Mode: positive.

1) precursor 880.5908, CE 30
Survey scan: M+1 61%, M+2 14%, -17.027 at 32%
71.093		0.187
92.075		0.329
92.080		0.410
95.086		0.234 C7H11+
99.005		0.225
137.133		0.211 C10H17+
249.898		0.217
257.030		0.229 C10H9O8+
265.253		0.251 C18H33O+
603.535		1.000
604.538		0.274
Call: phosphatidylinositol; PI 36:2; C45H83O13P; [M+NH4]+. tR 539 s.

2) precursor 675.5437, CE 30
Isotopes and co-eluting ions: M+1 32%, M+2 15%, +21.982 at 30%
52.032		0.033
53.908		0.030
77.935		0.042
86.097		0.091 C5H12N+
89.060		0.058
92.078		0.040
97.042		0.038
184.073		1.000 C5H15NO4P+
199.179		0.041
608.694		0.051
Call: Fragments are those of a sphingomyelin. Mass fits SM 32:1;O2, C37H75N2O6P, as [M+H]+. tR 543 s.

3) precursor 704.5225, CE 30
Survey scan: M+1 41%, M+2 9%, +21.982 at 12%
56.987		0.044
69.896		0.047
86.097		0.090 C5H12N+
112.896		0.058
143.038		0.055
184.073		1.000 C5H15NO4P+
185.077		0.084
249.083		0.055
Call: [M+H]+ of PC 30:1, C38H74NO8P (rule-based lipid annotation). tR 548 s.

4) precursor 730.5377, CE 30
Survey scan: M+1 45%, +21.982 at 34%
55.976		0.034
56.040		0.032
60.002		0.043
86.097		0.072 C5H12N+
92.078		0.052
184.073		1.000 C5H15NO4P+
185.077		0.072
Call: Lipid: PC 32:2 (C40H76NO8P, [M+H]+). tR 554 s.

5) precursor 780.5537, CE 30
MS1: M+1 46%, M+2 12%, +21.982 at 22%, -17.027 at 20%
86.097		0.068 C5H12N+
89.116		0.042
184.073		1.000 C5H15NO4P+
271.048		0.038
Call: Ion formula C44H79NO8P+; adduct and structure open. Class: Glycerophospholipids. tR 556 s.

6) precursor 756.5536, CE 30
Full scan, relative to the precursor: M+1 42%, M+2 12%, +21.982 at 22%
83.868		0.030
86.097		0.078 C5H12N+
92.075		0.066
92.080		0.072
184.073		1.000 C5H15NO4P+
185.077		0.085
523.122		0.035
Call: Lipid: PC 34:3 (C42H78NO8P, [M+H]+). Sum composition; the individual chains are not resolved. tR 564 s.

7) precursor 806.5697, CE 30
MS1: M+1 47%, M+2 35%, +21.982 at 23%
86.097		0.086 C5H12N+
92.078		0.048
125.001		0.021
184.073		1.000 C5H15NO4P+
185.077		0.057
Call: Lipid: PC 38:6 (C46H80NO8P, [M+H]+). tR 564 s.

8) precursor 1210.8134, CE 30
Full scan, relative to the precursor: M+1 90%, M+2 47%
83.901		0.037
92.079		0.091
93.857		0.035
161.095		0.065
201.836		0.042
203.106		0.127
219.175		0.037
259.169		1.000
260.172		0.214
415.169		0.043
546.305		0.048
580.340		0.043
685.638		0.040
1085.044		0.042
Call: Unknown. tR 564 s.

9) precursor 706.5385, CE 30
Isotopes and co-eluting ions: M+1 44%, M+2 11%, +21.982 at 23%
60.082		0.021
86.097		0.084 C5H12N+
125.000		0.043 C2H6O4P+
184.073		1.000 C5H15NO4P+
185.077		0.086
Call: Lipid: PC 30:0 (C38H76NO8P, [M+H]+). tR 569 s.

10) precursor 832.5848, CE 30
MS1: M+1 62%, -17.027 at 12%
86.097		0.130 C5H12N+
92.079		0.145
125.000		0.060 C2H6O4P+
184.073		1.000 C5H15NO4P+
185.077		0.077
337.204		0.065
513.177		0.055
711.875		0.060
830.565		0.068
Call: Level 3: PC 40:7 | C48H82NO8P | [M+H]+. tR 571 s.

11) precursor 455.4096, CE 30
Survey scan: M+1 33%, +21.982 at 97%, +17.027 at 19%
59.061		0.348
71.086		0.225 C5H11+
89.060		0.208
92.078		0.546
101.060		0.473 C5H9O2+
111.044		1.000 C6H7O2+
129.055		0.445 C6H9O3+
133.086		0.201
141.150		0.190
188.976		0.196
Call: Likely formula C28H54O4 ([M+H]+, ion C28H55O4+). Class: Fatty Acyls. tR 573 s.

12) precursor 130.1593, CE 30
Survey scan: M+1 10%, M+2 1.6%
56.050		0.092
58.066		0.473 C3H8N+ (C5H12 lost)
70.066		0.108
72.082		0.640 C4H10N+ (C4H10 lost)
86.097		1.000 C5H12N+ (C3H8 lost)
88.113		0.217 C5H14N+ (C3H6 lost)
90.092		0.974
99.081		0.032
100.113		0.104 C6H14N+ (C2H6 lost)
114.128		0.073 C7H16N+ (CH4 lost)
115.136		0.099
127.123		0.361
128.127		0.074
130.159		0.258 precursor
Call: Ion formula C8H20N+; adduct and structure open. Class: Organonitrogen compounds. tR 573 s.
Structure candidates for C8H20N [M]+, most likely first: diethyl-methyl-propylazanium, CCC[N+](C)(CC)CC: 0.06; Tetraethylammonium, CC[N+](CC)(CC)CC: 0.04; other: 0.90

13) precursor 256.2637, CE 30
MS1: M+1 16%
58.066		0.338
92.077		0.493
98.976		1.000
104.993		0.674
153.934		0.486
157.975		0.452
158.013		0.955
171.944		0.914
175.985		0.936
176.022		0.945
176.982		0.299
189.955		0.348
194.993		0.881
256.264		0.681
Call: No annotation. tR 575 s.

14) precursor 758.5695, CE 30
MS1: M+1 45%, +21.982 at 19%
86.097		0.083 C5H12N+
125.000		0.033
184.073		1.000 C5H15NO4P+
185.077		0.065
Call: Lipid: PC 34:2 (C42H80NO8P, [M+H]+). Only the total of carbons and double bonds is known. tR 576 s.

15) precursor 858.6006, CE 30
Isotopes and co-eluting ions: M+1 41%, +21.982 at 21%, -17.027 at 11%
60.082		0.035
67.881		0.028
86.097		0.100 C5H12N+
92.077		0.046
125.001		0.050 C2H6O4P+
141.817		0.030
177.859		0.029
184.073		1.000 C5H15NO4P+
185.077		0.056
213.887		0.030
425.017		0.032
564.522		0.033
571.917		0.030
664.973		0.032
Call: Fragments are those of a phosphatidylcholine. Mass fits PC 42:8, C50H84NO8P, as [M+H]+. Only the total of carbons and double bonds is known. tR 577 s.

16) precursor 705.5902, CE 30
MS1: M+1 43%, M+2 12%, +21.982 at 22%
86.097		0.065 C5H12N+
125.000		0.029
184.073		1.000 C5H15NO4P+
185.077		0.063
Call: Lipid: SM 34:0;O2 (C39H81N2O6P, [M+H]+). tR 578 s.

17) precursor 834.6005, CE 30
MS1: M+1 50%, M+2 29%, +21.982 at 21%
86.097		0.112 C5H12N+
125.000		0.029
132.868		0.021
146.982		0.050
184.073		1.000 C5H15NO4P+
185.077		0.044
421.007		0.024
474.950		0.026
512.989		0.026
522.601		0.028
648.512		0.025
Call: Lipid PC 40:6 (C48H84NO8P, [M+H]+); chains and positions are not fixed. tR 580 s.

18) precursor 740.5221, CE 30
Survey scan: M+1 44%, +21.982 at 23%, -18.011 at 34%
57.071		0.415 C4H9+
67.055		0.281 C5H7+
69.071		0.269 C5H9+
71.086		0.362 C5H11+
81.071		0.451 C6H9+
91.055		0.305 C7H7+
95.086		0.491 C7H11+
109.101		0.264 C8H13+
119.086		0.200 C9H11+
120.967		0.266
313.275		1.000 C19H37O3+
314.278		0.214
599.504		0.702 C39H67O4+ (C2H8NO4P lost)
600.509		0.453
Call: [M+H]+ of PE 36:4, C41H74NO8P (rule-based lipid annotation). tR 581 s.

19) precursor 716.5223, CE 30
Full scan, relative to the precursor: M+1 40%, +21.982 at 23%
69.071		0.086 C5H9+
71.086		0.086 C5H11+
81.071		0.158 C6H9+
95.086		0.143 C7H11+
97.102		0.128 C7H13+
109.102		0.091 C8H13+
135.117		0.083 C10H15+
184.073		1.000 C5H15NO4P+
371.789		0.091
466.787		0.077
468.523		0.078
575.500		0.434
576.504		0.194
699.957		0.076
Call: Ion formula C39H75NO8P+; adduct and structure open. Class: Glycerophospholipids. tR 582 s.

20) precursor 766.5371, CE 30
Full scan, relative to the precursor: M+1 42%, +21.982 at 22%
57.071		0.341 C4H9+
67.055		0.749 C5H7+
69.071		0.337 C5H9+
81.071		0.509 C6H9+
83.086		0.509 C6H11+
91.055		0.571 C7H7+
93.071		0.328 C7H9+
95.086		0.761 C7H11+
105.070		0.308 C8H9+
109.102		0.323 C8H13+
119.086		0.451 C9H11+
339.290		1.000 C21H39O3+
625.518		0.958
626.524		0.509
Call: Ion formula C43H77NO8P+; adduct and structure open. Class: Glycerophospholipids. tR 583 s.

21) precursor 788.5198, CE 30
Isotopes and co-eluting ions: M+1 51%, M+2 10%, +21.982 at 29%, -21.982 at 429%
81.070		0.037
86.097		0.103 C5H12N+
95.086		0.055 C7H11+
107.086		0.029
120.966		0.203
124.999		0.039
164.008		0.256 C2H8NNaO4P+
184.073		1.000
185.076		0.180
186.077		0.049
605.546		0.046
647.498		0.179
648.501		0.088
745.483		0.042 C41H71NaO8P+ (C2H5N lost)
Call: Ion formula C43H76NNaO8P+; adduct and structure open. Class: Glycerophospholipids. Another ion of the same compound would help confirm this. tR 585 s.

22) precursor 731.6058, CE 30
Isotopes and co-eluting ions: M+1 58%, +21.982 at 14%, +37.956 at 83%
86.097		0.070 C5H12N+
125.000		0.027
184.073		1.000 C5H15NO4P+
Call: Ion formula C41H84N2O6P+; adduct and structure open. tR 593 s.

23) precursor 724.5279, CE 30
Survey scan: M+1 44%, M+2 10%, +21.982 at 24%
67.055		0.692 C5H7+
79.055		0.520 C6H7+
81.070		0.571 C6H9+
91.055		0.508 C7H7+
93.070		0.493 C7H9+
95.086		0.483 C7H11+
109.101		0.295 C8H13+
119.086		0.489 C9H11+
121.101		0.433 C9H13+
129.054		0.318 C6H9O3+
203.180		0.383 C15H23+
266.284		0.316
361.275		1.000 C23H37O3+
364.261		0.488 C22H36O4+•
Call: Ion formula C41H75NO7P+; adduct and structure open. Class: Glycerophospholipids. tR 594 s.

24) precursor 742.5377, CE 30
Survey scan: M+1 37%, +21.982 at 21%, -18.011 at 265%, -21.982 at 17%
59.061		0.415
69.071		0.160
70.977		0.159
76.980		0.179
81.070		0.230 C6H9+
84.973		0.164
86.097		0.187 C5H12N+
92.075		0.289
95.086		0.242 C7H11+
125.012		0.159 C5H3NO3+•
184.073		1.000 C5H15NO4P+
395.435		0.180
507.199		0.187
601.514		0.296
Call: Ion formula C41H77NO8P+; adduct and structure open. Class: Glycerophospholipids. tR 594 s.

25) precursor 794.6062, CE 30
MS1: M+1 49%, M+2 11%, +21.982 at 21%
67.055		0.032
81.071		0.037
86.097		0.090 C5H12N+
92.077		0.066
93.071		0.026
107.086		0.027
141.922		0.026
144.925		0.027
184.073		1.000 C5H15NO4P+
185.077		0.039
677.214		0.027
749.710		0.029
Call: Level 3: PC O-38:5 | C46H84NO7P | [M+H]+. tR 596 s.

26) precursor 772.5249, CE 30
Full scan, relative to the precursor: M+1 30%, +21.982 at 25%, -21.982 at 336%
81.070		0.093 C6H9+
86.097		0.194 C5H12N+
92.075		0.210
92.080		0.099
102.128		0.116 C6H16N+
120.966		0.364
164.008		0.229 C2H8NNaO4P+
184.074		1.000
185.077		0.115
257.281		0.092
347.350		0.098
370.116		0.097
628.536		0.113
729.475		0.151 C40H69NNaO7P+•
Call: Ion formula C43H76NNaO7P+; adduct and structure open. Another ion of the same compound would help confirm this. tR 598 s.

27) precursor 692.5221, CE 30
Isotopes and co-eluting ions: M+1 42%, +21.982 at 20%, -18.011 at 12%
57.071		0.440 C4H9+
59.061		0.541
71.086		0.528 C5H11+
122.154		0.436
123.117		0.372 C9H15+
551.503		1.000
Call: phosphatidylethanolamine; PE 32:0; C37H74NO8P; [M+H]+. Only the total of carbons and double bonds is known. tR 598 s.

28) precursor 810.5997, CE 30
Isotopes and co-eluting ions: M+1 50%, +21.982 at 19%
86.097		0.120 C5H12N+
125.000		0.034
146.982		0.100
184.073		1.000 C5H15NO4P+
185.077		0.055
625.517		0.037
Call: Likely formula C46H84NO8P ([M+H]+, ion C46H85NO8P+). Class: Glycerophospholipids. tR 601 s.

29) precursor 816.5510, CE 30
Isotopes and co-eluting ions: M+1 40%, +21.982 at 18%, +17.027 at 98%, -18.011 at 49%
65.967		0.084
66.045		0.093
86.097		0.178 C5H12N+
92.075		0.122
92.080		0.167
120.966		0.220
122.133		0.095
164.009		0.225 C2H8NNaO4P+
184.073		1.000
675.531		0.139
Call: Ion formula C45H80NNaO8P+; adduct and structure open. Class: Glycerophospholipids. Another ion of the same compound would help confirm this. tR 601 s.

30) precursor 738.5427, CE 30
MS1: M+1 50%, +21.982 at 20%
59.061		0.938
120.967		0.799
148.830		0.567
184.073		1.000 C9H12O4+•
213.007		0.868
229.002		0.718
534.454		0.709 C33H60NO4+
693.665		0.745
Call: Level 3: PC O-34:5 | C42H76NO7P | [M+H]+. Only the total of carbons and double bonds is known. tR 606 s.

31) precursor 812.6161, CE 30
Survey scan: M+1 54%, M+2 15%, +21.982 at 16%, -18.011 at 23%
86.097		0.046 C5H12N+
88.113		0.050 C5H14N+
92.075		0.043
92.080		0.055
102.128		0.058 C6H16N+
152.954		0.031
184.073		1.000 C5H15NO4P+
264.932		0.034
272.194		0.035
283.719		0.040
562.168		0.043
604.180		0.045
793.234		0.041
Call: PC 38:3, C46H86NO8P, [M+H]+; phosphatidylcholine by its class-specific fragments. tR 613 s.

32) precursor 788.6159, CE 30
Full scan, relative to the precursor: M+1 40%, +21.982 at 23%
60.082		0.025
86.097		0.079 C5H12N+
125.000		0.032
184.073		1.000 C5H15NO4P+
185.077		0.058
Call: Fragments are those of a phosphatidylcholine. Mass fits PC 36:1, C44H86NO8P, as [M+H]+. tR 617 s.

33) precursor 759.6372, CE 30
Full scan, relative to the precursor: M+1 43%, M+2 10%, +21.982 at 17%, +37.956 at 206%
86.097		0.080 C5H12N+
92.075		0.022
125.000		0.024
184.073		1.000 C5H15NO4P+
Call: Lipid: SM 38:1;O2 (C43H87N2O6P, [M+H]+). tR 617 s.

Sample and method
Sample origin: Homo sapiens
Acquired on: Thermo Q Exactive Orbitrap
Study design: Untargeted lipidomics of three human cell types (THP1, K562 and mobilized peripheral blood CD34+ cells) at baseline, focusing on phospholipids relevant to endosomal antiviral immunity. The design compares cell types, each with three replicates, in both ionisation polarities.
Material: cultured cells
Strain: mobilized peripheral blood CD34+ cells
Sample: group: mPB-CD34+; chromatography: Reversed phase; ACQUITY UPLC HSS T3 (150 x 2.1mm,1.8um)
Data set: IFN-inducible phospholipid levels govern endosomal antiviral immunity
